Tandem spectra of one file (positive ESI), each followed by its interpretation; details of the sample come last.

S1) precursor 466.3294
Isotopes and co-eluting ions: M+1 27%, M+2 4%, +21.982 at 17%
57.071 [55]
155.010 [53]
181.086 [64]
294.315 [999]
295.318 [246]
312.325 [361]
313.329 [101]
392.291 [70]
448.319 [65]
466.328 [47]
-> Ion C23H49NO6P+, likely [M+H]+ of C23H48NO6P; structure open. Likely class: Glycerophospholipids. Retention time: 9.7 min. CE 30.
Assigned peaks: 57.071 C4H9+; 155.010 C3H8O5P+; 181.086 C10H13O3+; 294.315 C20H40N+ (C3H9O6P lost); 448.319 C23H47NO5P+ (H2O lost); 466.328 C23H49NO6P+ (precursor)
Ranked candidates for C23H48NO6P [M+H]+: CCCCCCCCC=CCCCCCCCCNCCOP(=O)(O)OCC(O)CO (in silico), p=0.09; not listed, p=0.91

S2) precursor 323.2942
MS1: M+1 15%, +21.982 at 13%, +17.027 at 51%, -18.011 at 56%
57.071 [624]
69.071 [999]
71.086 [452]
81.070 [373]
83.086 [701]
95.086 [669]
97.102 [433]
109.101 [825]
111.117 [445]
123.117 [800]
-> Composition C21H39O2+; not identified further. Retention time: 10.6 min. CE 30.
Assigned peaks: 57.071 C4H9+; 69.071 C5H9+; 71.086 C5H11+; 81.070 C6H9+; 83.086 C6H11+; 95.086 C7H11+; 97.102 C7H13+; 109.101 C8H13+; 111.117 C8H15+

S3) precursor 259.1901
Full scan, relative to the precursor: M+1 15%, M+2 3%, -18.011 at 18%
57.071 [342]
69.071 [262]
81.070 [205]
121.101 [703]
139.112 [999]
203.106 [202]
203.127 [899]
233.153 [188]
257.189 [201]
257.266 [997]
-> Ion C14H27O4+, likely [M+H]+ of C14H26O4; structure open. Retention time: 10.7 min. CE 30.
Assigned peaks: 57.071 C4H9+; 69.071 C5H9+ (C9H18O4 lost); 81.070 C6H9+ (C8H18O4 lost); 121.101 C9H13+ (C5H14O4 lost); 139.112 C9H15O+ (C5H12O3 lost); 203.127 C10H19O4+ (C4H8 lost)

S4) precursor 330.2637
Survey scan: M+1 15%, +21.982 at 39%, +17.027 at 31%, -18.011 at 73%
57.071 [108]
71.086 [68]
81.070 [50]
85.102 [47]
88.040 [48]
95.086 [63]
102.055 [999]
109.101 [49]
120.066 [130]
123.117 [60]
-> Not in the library, but it fragments like GABA-C14:0 (CCCCCCCCCCCCCC(=O)NCCCC(=O)O) offset by +15.9949 = +O. So [M+H]+ of C18H35NO4. Reads as an extra oxygen (hydroxylated or oxidized form). The formula is firmer than the structure. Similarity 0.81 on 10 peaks. Retention time: 11.1 min. CE 30.
Assigned peaks: 57.071 C4H9+; 71.086 C5H11+; 81.070 C6H9+; 85.102 C6H13+; 95.086 C7H11+; 102.055 C4H8NO2+; 109.101 C8H13+; 120.066 C4H10NO3+

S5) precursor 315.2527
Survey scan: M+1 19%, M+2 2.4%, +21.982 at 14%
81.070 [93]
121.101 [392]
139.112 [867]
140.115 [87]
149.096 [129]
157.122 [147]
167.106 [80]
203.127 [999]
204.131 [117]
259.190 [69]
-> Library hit: Dibutyl sebacate; C18H34O4; [M+H]+; CCCCOC(=O)CCCCCCCCC(=O)OCCCC. Isomers are not excluded. Retention time: 10.6 min. CE 30.
Assigned peaks: 81.070 C6H9+; 121.101 C9H13+ (C9H22O4 lost); 139.112 C9H15O+ (C9H20O3 lost); 149.096 C10H13O+ (C8H22O3 lost); 157.122 C9H17O2+ (*CCCCC(=O)OCCCC); 167.106 C10H15O2+ (C8H20O2 lost); 203.127 C10H19O4+ (C8H16 lost)

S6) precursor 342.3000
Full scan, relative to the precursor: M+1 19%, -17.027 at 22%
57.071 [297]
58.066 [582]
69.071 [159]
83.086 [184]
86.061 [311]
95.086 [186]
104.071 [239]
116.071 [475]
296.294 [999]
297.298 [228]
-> Ion C20H40NO3+, likely [M+H]+ of C20H39NO3; structure open. Retention time: 11.7 min. CE 30.
Assigned peaks: 57.071 C4H9+; 58.066 C3H8N+; 69.071 C5H9+; 83.086 C6H11+; 86.061 C4H8NO+; 95.086 C7H11+; 104.071 C4H10NO2+; 116.071 C5H10NO2+; 296.294 C19H38NO+ (CH2O2 lost)

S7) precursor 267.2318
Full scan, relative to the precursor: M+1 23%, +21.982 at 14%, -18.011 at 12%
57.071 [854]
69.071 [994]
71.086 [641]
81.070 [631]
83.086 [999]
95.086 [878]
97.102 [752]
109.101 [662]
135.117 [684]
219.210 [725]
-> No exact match. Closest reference: FA 16:1 ([M+H]+ 255.2319), shifted by +12.0000 (+C). Formula C17H30O2, [M+H]+. The link is tentative. Retention time: 10.2 min. CE 30.
Assigned peaks: 57.071 C4H9+; 69.071 C5H9+ (C12H22O2 lost); 71.086 C5H11+ (C12H20O2 lost); 81.070 C6H9+ (C11H22O2 lost); 83.086 C6H11+ (C11H20O2 lost); 95.086 C7H11+ (C10H20O2 lost); 97.102 C7H13+ (C10H18O2 lost); 109.101 C8H13+ (C9H18O2 lost); 135.117 C10H15+ (C7H16O2 lost); 219.210 C16H27+ (CH4O2 lost)

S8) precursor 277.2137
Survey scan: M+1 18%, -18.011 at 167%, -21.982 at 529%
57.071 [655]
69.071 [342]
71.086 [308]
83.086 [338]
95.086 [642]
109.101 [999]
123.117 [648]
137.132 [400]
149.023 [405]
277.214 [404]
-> Composition C16H30NaO2+; not identified further. Another ion of the same compound would help confirm this. Retention time: 10.0 min. CE 30.
Assigned peaks: 57.071 C4H9+; 69.071 C5H9+; 71.086 C5H11+; 83.086 C6H11+ (C10H19NaO2 lost); 95.086 C7H11+ (C9H19NaO2 lost); 109.101 C8H13+ (C8H17NaO2 lost); 137.132 C10H17+ (C6H13NaO2 lost); 277.214 C16H30NaO2+ (precursor)

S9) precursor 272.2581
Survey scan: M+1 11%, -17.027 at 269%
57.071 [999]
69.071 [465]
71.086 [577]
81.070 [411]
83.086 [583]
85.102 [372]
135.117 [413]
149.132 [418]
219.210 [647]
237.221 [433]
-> Composition C16H34NO2+; not identified further. Likely class: Fatty Acyls. Retention time: 10.7 min. CE 30.
Assigned peaks: 57.071 C4H9+; 69.071 C5H9+; 71.086 C5H11+; 81.070 C6H9+ (C10H25NO2 lost); 83.086 C6H11+ (C10H23NO2 lost); 85.102 C6H13+ (C10H21NO2 lost); 135.117 C10H15+ (C6H19NO2 lost); 149.132 C11H17+ (C5H17NO2 lost); 219.210 C16H27+ (2 H2O + NH3 lost); 237.221 C16H29O+ (H2O + NH3 lost)

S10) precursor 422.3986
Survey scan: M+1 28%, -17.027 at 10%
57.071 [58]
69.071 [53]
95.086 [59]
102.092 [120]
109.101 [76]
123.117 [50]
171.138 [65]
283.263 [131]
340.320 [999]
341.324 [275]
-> Composition C27H52NO2+; not identified further. Retention time: 11.5 min. CE 30.
Assigned peaks: 57.071 C4H9+; 69.071 C5H9+; 95.086 C7H11+; 102.092 C5H12NO+; 109.101 C8H13+; 171.138 C10H19O2+; 340.320 C21H42NO2+ (C6H10 lost)

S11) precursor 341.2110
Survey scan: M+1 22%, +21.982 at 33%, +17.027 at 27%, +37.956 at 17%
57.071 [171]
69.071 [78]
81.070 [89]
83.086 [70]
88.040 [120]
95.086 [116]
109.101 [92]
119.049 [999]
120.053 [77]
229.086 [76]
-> Ion C22H29O3+, likely [M+H]+ of C22H28O3; structure open. Retention time: 10.2 min. CE 30.
Assigned peaks: 57.071 C4H9+; 69.071 C5H9+; 81.070 C6H9+; 83.086 C6H11+; 95.086 C7H11+; 109.101 C8H13+; 119.049 C8H7O+; 229.086 C14H13O3+ (C8H16 lost)

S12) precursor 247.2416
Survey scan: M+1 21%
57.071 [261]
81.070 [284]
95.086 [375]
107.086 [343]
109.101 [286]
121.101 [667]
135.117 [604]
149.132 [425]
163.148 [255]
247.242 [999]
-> Composition C18H31+; not identified further. Retention time: 11.4 min. CE 30.
Assigned peaks: 57.071 C4H9+ (C14H22 lost); 81.070 C6H9+ (C12H22 lost); 95.086 C7H11+ (C11H20 lost); 107.086 C8H11+ (C10H20 lost); 109.101 C8H13+ (C10H18 lost); 121.101 C9H13+ (C9H18 lost); 135.117 C10H15+ (C8H16 lost); 149.132 C11H17+ (C7H14 lost); 163.148 C12H19+ (C6H12 lost); 247.242 C18H31+ (precursor)

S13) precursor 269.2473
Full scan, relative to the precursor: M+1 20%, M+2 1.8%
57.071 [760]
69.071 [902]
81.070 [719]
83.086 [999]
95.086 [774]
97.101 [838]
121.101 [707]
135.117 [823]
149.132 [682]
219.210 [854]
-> Composition C17H33O2+; not identified further. Likely class: Fatty Acyls. Retention time: 10.1 min. CE 30.
Assigned peaks: 57.071 C4H9+; 69.071 C5H9+; 81.070 C6H9+ (C11H24O2 lost); 83.086 C6H11+ (C11H22O2 lost); 95.086 C7H11+ (C10H22O2 lost); 97.101 C7H13+ (C10H20O2 lost); 121.101 C9H13+ (C8H20O2 lost); 135.117 C10H15+ (C7H18O2 lost); 219.210 C16H27+ (CH6O2 lost)
Ranked candidates for C17H34O3 [M+H-H2O]+: methyl 7-hydroxyhexadecanoate, CCCCCCCCCC(O)CCCCCC(=O)OC, p=0.07; methyl 10-hydroxyhexadecanoate, CCCCCCC(O)CCCCCCCCC(=O)OC, p=0.07; methyl 8-hydroxyhexadecanoate, CCCCCCCCC(O)CCCCCCC(=O)OC, p=0.06; methyl 6-hydroxyhexadecanoate, CCCCCCCCCCC(O)CCCCC(=O)OC, p=0.05; methyl 9-hydroxyhexadecanoate, CCCCCCCC(O)CCCCCCCC(=O)OC, p=0.03; not listed, p=0.72

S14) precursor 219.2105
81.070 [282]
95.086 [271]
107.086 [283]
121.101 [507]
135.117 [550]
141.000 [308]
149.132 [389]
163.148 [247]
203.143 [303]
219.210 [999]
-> Composition C16H27+; not identified further. Retention time: 10.8 min. CE 30.
Assigned peaks: 81.070 C6H9+ (C10H18 lost); 95.086 C7H11+ (C9H16 lost); 107.086 C8H11+ (C8H16 lost); 121.101 C9H13+ (C7H14 lost); 135.117 C10H15+ (C6H12 lost); 149.132 C11H17+ (C5H10 lost); 163.148 C12H19+ (C4H8 lost); 219.210 C16H27+ (precursor)

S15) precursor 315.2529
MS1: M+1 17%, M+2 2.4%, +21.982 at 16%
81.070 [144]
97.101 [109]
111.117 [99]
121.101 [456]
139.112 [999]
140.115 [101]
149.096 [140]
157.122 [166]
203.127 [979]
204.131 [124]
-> Level 2: Dibutyl sebacate | C18H34O4 | [M+H]+ | CCCCOC(=O)CCCCCCCCC(=O)OCCCC. Retention time: 11.2 min. CE 30.
Assigned peaks: 81.070 C6H9+; 97.101 C7H13+; 111.117 C8H15+; 121.101 C9H13+ (C9H22O4 lost); 139.112 C9H15O+ (C9H20O3 lost); 149.096 C10H13O+ (C8H22O3 lost); 157.122 C9H17O2+ (*CCCCC(=O)OCCCC); 203.127 C10H19O4+ (C8H16 lost)

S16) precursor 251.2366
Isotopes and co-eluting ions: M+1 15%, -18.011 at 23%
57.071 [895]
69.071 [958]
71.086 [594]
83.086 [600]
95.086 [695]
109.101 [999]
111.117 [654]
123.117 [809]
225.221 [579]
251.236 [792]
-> Composition C17H31O+; not identified further. Retention time: 10.4 min. CE 30.
Assigned peaks: 57.071 C4H9+ (C13H22O lost); 69.071 C5H9+ (C12H22O lost); 71.086 C5H11+ (C12H20O lost); 83.086 C6H11+ (C11H20O lost); 95.086 C7H11+ (C10H20O lost); 109.101 C8H13+ (C9H18O lost); 111.117 C8H15+ (C9H16O lost); 225.221 C15H29O+ (C2H2 lost); 251.236 C17H31O+ (precursor)

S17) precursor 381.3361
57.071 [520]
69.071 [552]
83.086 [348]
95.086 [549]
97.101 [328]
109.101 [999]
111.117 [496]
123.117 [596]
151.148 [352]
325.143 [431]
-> Composition C24H45O3+; not identified further. Retention time: 11.0 min. CE 30.
Assigned peaks: 57.071 C4H9+; 69.071 C5H9+; 83.086 C6H11+; 95.086 C7H11+; 97.101 C7H13+; 109.101 C8H13+; 111.117 C8H15+; 151.148 C11H19+

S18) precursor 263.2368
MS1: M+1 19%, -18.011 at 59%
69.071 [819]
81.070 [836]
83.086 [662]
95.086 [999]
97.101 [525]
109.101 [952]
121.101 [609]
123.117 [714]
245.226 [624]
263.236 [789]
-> Composition C18H31O+; not identified further. Retention time: 11.2 min. CE 30.
Assigned peaks: 69.071 C5H9+ (C13H22O lost); 81.070 C6H9+ (C12H22O lost); 83.086 C6H11+ (C12H20O lost); 95.086 C7H11+ (C11H20O lost); 97.101 C7H13+ (C11H18O lost); 109.101 C8H13+ (C10H18O lost); 121.101 C9H13+ (C9H18O lost); 245.226 C18H29+ (H2O lost); 263.236 C18H31O+ (precursor)

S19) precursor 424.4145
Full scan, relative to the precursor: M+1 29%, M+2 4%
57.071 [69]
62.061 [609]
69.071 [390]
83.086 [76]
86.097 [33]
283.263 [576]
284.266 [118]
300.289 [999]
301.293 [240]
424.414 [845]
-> Ion C27H54NO2+, likely [M+H]+ of C27H53NO2; structure open. Retention time: 11.3 min. CE 30.
Assigned peaks: 57.071 C4H9+; 62.061 C2H8NO+; 69.071 C5H9+; 83.086 C6H11+; 300.289 C18H38NO2+ (C9H16 lost); 424.414 C27H54NO2+ (precursor)
Ranked candidates for C27H53NO2 [M+H]+: CCCCCCCCCCCCCCCC(=O)OCCN1C(C)(C)CCCC1(C)C (in silico), p=0.19; not listed, p=0.81

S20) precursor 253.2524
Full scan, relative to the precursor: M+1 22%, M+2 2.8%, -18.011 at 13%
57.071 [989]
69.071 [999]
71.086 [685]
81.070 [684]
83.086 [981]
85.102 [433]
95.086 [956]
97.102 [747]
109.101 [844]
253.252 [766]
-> Composition C17H33O+; not identified further. Retention time: 10.9 min. CE 30.
Assigned peaks: 57.071 C4H9+ (C13H24O lost); 69.071 C5H9+ (C12H24O lost); 71.086 C5H11+ (C12H22O lost); 81.070 C6H9+ (C11H24O lost); 83.086 C6H11+ (C11H22O lost); 85.102 C6H13+ (C11H20O lost); 95.086 C7H11+ (C10H22O lost); 97.102 C7H13+ (C10H20O lost); 109.101 C8H13+ (C9H20O lost); 253.252 C17H33O+ (precursor)

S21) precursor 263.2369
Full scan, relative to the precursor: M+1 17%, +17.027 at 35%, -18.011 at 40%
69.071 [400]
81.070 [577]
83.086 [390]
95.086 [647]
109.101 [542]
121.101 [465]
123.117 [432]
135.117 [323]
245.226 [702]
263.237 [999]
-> Composition C18H31O+; not identified further. Likely class: Fatty Acyls. Retention time: 9.9 min. CE 30.
Assigned peaks: 69.071 C5H9+ (C13H22O lost); 81.070 C6H9+ (C12H22O lost); 83.086 C6H11+ (C12H20O lost); 95.086 C7H11+ (C11H20O lost); 109.101 C8H13+ (C10H18O lost); 121.101 C9H13+ (C9H18O lost); 135.117 C10H15+ (C8H16O lost); 245.226 C18H29+ (H2O lost); 263.237 C18H31O+ (precursor)

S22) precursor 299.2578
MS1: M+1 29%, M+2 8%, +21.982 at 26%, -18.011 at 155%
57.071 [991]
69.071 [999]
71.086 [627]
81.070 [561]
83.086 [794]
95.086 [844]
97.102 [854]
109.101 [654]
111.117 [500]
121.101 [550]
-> Composition C18H35O3+; not identified further. Retention time: 11.1 min. CE 30.
Assigned peaks: 57.071 C4H9+; 69.071 C5H9+; 71.086 C5H11+; 81.070 C6H9+; 83.086 C6H11+; 95.086 C7H11+; 97.102 C7H13+; 109.101 C8H13+ (C10H22O3 lost); 111.117 C8H15+ (C10H20O3 lost); 121.101 C9H13+ (C9H22O3 lost)

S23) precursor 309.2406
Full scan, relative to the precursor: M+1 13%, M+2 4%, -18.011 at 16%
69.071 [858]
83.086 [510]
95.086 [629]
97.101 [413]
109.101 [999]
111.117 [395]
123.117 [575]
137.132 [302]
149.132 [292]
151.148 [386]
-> Composition C19H33O3+; not identified further. Retention time: 9.9 min. CE 30.
Assigned peaks: 69.071 C5H9+; 83.086 C6H11+; 95.086 C7H11+; 97.101 C7H13+; 109.101 C8H13+; 111.117 C8H15+ (C11H18O3 lost); 137.132 C10H17+ (C9H16O3 lost); 149.132 C11H17+ (C8H16O3 lost); 151.148 C11H19+ (C8H14O3 lost)

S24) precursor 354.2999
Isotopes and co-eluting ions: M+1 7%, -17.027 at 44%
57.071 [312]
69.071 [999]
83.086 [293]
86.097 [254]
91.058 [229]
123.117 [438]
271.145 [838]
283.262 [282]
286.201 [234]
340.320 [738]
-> Composition C21H40NO3+; not identified further. Retention time: 11.1 min. CE 30.
Assigned peaks: 57.071 C4H9+; 69.071 C5H9+; 83.086 C6H11+

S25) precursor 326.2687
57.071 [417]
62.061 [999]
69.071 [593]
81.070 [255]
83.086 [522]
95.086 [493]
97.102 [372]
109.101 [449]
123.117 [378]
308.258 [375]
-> Composition C19H36NO3+; not identified further. Retention time: 10.7 min. CE 30.
Assigned peaks: 57.071 C4H9+; 62.061 C2H8NO+; 69.071 C5H9+; 81.070 C6H9+; 83.086 C6H11+; 95.086 C7H11+; 97.102 C7H13+; 109.101 C8H13+

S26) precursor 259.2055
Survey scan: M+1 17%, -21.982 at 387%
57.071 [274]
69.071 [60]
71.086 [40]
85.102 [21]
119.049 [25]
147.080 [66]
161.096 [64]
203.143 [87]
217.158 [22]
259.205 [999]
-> Composition C18H27O+; not identified further. Retention time: 10.1 min. CE 30.
Assigned peaks: 57.071 C4H9+; 69.071 C5H9+ (C13H18O lost); 71.086 C5H11+ (C13H16O lost); 85.102 C6H13+ (C12H14O lost); 119.049 C8H7O+ (C10H20 lost); 147.080 C10H11O+ (C8H16 lost); 161.096 C11H13O+ (C7H14 lost); 203.143 C14H19O+ (C4H8 lost); 217.158 C15H21O+ (C3H6 lost); 259.205 C18H27O+ (precursor)

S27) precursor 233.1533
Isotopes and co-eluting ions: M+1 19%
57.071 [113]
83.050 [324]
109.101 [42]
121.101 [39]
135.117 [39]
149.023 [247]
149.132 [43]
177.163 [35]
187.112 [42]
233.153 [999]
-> Composition C15H21O2+; not identified further. Retention time: 11.3 min. CE 30.
Assigned peaks: 57.071 C4H9+ (C11H12O2 lost); 83.050 C5H7O+ (C10H14O lost); 109.101 C8H13+ (C7H8O2 lost); 121.101 C9H13+ (C6H8O2 lost); 135.117 C10H15+ (C5H6O2 lost); 149.132 C11H17+ (C4H4O2 lost); 177.163 C13H21+ (C2O2 lost); 187.112 C13H15O+ (C2H6O lost); 233.153 C15H21O2+ (precursor)
Ranked candidates for C15H20O2 [M+H]+: (5-methyl-2-propan-2-ylphenyl) 3-methylbut-2-enoate, CC(C)=CC(=O)Oc1cc(C)ccc1C(C)C, p=0.05; 4-tricyclo[5.2.1.02,6]dec-8-enyl 3-methylbut-2-enoate, CC(C)=CC(=O)OC1CC2C3C=CC(C3)C2C1, p=0.05; not listed, p=0.90

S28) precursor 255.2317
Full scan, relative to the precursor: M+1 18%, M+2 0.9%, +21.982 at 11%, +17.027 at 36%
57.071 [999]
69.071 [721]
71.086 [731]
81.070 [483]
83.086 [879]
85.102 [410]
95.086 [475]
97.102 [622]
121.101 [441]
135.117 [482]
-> Composition C16H31O2+; not identified further. Likely class: Fatty Acyls. Retention time: 10.8 min. CE 30.
Assigned peaks: 57.071 C4H9+ (C12H22O2 lost); 69.071 C5H9+ (C11H22O2 lost); 71.086 C5H11+ (C11H20O2 lost); 81.070 C6H9+ (C10H22O2 lost); 83.086 C6H11+ (C10H20O2 lost); 85.102 C6H13+ (C10H18O2 lost); 95.086 C7H11+ (C9H20O2 lost); 97.102 C7H13+ (C9H18O2 lost); 121.101 C9H13+ (C7H18O2 lost); 135.117 C10H15+ (C6H16O2 lost)

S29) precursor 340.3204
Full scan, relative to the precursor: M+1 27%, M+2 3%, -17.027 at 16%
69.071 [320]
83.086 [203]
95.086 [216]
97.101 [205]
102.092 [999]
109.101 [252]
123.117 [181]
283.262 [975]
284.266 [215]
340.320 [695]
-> Composition C21H42NO2+; not identified further. Retention time: 11.5 min. CE 30.
Assigned peaks: 69.071 C5H9+; 83.086 C6H11+; 95.086 C7H11+; 97.101 C7H13+; 102.092 C5H12NO+; 109.101 C8H13+; 340.320 C21H42NO2+ (precursor)
Ranked candidates for C21H43NO3 [M+H-H2O]+: N-(2-hydroxyethyl)-N-(2-hydroxypropyl)hexadecanamide, CCCCCCCCCCCCCCCC(=O)N(CCO)CC(C)O, p=0.33; not listed, p=0.67

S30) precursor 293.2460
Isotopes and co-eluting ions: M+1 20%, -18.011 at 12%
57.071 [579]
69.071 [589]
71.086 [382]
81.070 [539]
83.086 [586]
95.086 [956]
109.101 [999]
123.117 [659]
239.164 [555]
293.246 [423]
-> The ion is best explained as C19H33O2+. Retention time: 9.9 min. CE 30.
Assigned peaks: 57.071 C4H9+; 69.071 C5H9+; 71.086 C5H11+; 81.070 C6H9+; 83.086 C6H11+; 95.086 C7H11+ (C12H22O2 lost); 109.101 C8H13+ (C11H20O2 lost); 293.246 C19H33O2+ (precursor)

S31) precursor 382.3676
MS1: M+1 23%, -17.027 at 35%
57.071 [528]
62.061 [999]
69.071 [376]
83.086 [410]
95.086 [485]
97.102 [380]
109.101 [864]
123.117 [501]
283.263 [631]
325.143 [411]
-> NAE 22:1, C24H47NO2, [M+H]+; N-acylethanolamine by its class-specific fragments. The chain is known only by its carbons and double bonds. Retention time: 11.2 min. CE 30.
Assigned peaks: 57.071 C4H9+; 62.061 C2H8NO+; 69.071 C5H9+; 83.086 C6H11+; 95.086 C7H11+; 97.102 C7H13+; 109.101 C8H13+; 283.263 C18H35O2+ (C6H13N lost)

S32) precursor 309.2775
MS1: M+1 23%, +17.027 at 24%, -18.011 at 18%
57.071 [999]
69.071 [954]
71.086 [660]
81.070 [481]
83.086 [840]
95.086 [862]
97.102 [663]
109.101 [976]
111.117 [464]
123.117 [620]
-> Composition C20H37O2+; not identified further. Likely class: Fatty Acyls. Retention time: 11.3 min. CE 30.
Assigned peaks: 57.071 C4H9+; 69.071 C5H9+; 71.086 C5H11+; 81.070 C6H9+; 83.086 C6H11+; 95.086 C7H11+; 97.102 C7H13+; 109.101 C8H13+; 111.117 C8H15+ (C12H22O2 lost)

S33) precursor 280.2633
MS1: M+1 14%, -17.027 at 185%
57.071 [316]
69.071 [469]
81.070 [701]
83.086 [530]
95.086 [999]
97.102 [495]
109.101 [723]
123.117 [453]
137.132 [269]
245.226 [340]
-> Composition C18H34NO+; not identified further. Retention time: 10.0 min. CE 30.
Assigned peaks: 57.071 C4H9+; 69.071 C5H9+; 81.070 C6H9+ (C12H25NO lost); 83.086 C6H11+ (C12H23NO lost); 95.086 C7H11+ (C11H23NO lost); 97.102 C7H13+ (C11H21NO lost); 109.101 C8H13+ (C10H21NO lost); 137.132 C10H17+ (C8H17NO lost); 245.226 C18H29+ (H2O + NH3 lost)

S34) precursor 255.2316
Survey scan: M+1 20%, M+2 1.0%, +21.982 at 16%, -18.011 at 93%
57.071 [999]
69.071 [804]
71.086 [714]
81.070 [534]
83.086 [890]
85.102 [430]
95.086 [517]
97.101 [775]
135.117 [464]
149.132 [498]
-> Composition C16H31O2+; not identified further. Retention time: 10.0 min. CE 30.
Assigned peaks: 57.071 C4H9+ (C12H22O2 lost); 69.071 C5H9+ (C11H22O2 lost); 71.086 C5H11+ (C11H20O2 lost); 81.070 C6H9+ (C10H22O2 lost); 83.086 C6H11+ (C10H20O2 lost); 85.102 C6H13+ (C10H18O2 lost); 95.086 C7H11+ (C9H20O2 lost); 97.101 C7H13+ (C9H18O2 lost); 135.117 C10H15+ (C6H16O2 lost)

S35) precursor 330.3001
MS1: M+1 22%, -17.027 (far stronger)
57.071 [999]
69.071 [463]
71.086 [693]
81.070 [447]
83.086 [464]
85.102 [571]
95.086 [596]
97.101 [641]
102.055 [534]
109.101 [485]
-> Composition C19H40NO3+; not identified further. Retention time: 11.3 min. CE 30.
Assigned peaks: 57.071 C4H9+; 69.071 C5H9+; 71.086 C5H11+; 81.070 C6H9+; 83.086 C6H11+; 85.102 C6H13+; 95.086 C7H11+; 97.101 C7H13+; 109.101 C8H13+

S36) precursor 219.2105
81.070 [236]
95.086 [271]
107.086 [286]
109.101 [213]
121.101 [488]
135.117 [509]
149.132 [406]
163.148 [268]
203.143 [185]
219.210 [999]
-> Composition C16H27+; not identified further. Retention time: 10.1 min. CE 30.
Assigned peaks: 81.070 C6H9+ (C10H18 lost); 95.086 C7H11+ (C9H16 lost); 107.086 C8H11+ (C8H16 lost); 109.101 C8H13+ (C8H14 lost); 121.101 C9H13+ (C7H14 lost); 135.117 C10H15+ (C6H12 lost); 149.132 C11H17+ (C5H10 lost); 163.148 C12H19+ (C4H8 lost); 219.210 C16H27+ (precursor)

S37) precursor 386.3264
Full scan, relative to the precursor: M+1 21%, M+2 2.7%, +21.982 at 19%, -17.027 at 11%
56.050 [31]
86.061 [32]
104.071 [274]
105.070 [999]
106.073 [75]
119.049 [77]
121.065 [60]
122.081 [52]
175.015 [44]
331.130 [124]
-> The ion is best explained as C22H44NO4+. Retention time: 9.8 min. CE 30.
Assigned peaks: 104.071 C4H10NO2+; 105.070 C8H9+; 119.049 C8H7O+; 121.065 C8H9O+; 122.081 C4H12NO3+

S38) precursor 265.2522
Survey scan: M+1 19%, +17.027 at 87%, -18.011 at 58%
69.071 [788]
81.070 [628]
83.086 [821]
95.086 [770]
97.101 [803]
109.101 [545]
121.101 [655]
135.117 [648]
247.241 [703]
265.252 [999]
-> Composition C18H33O+; not identified further. Likely class: Fatty Acyls. Retention time: 11.5 min. CE 30.
Assigned peaks: 69.071 C5H9+ (C13H24O lost); 81.070 C6H9+ (C12H24O lost); 83.086 C6H11+ (C12H22O lost); 95.086 C7H11+ (C11H22O lost); 97.101 C7H13+ (C11H20O lost); 109.101 C8H13+ (C10H20O lost); 121.101 C9H13+ (C9H20O lost); 135.117 C10H15+ (C8H18O lost); 265.252 C18H33O+ (precursor)

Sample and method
Sample origin: Cricetulus griseus
Mass spectrometer: Thermo Q Exactive Orbitrap
Sample metadata: material: Golgi membrane from CHO cells; extract: acidified chloroform/methanol (1:2); Golgi membrane sample; chromatography: Reversed phase; ACQUITY BEH C8 column (2.1 × 100 mm, 1.7 µm)
Study: Analysis of short chain phosphatidylcholine (PC) on the Golgi membrane
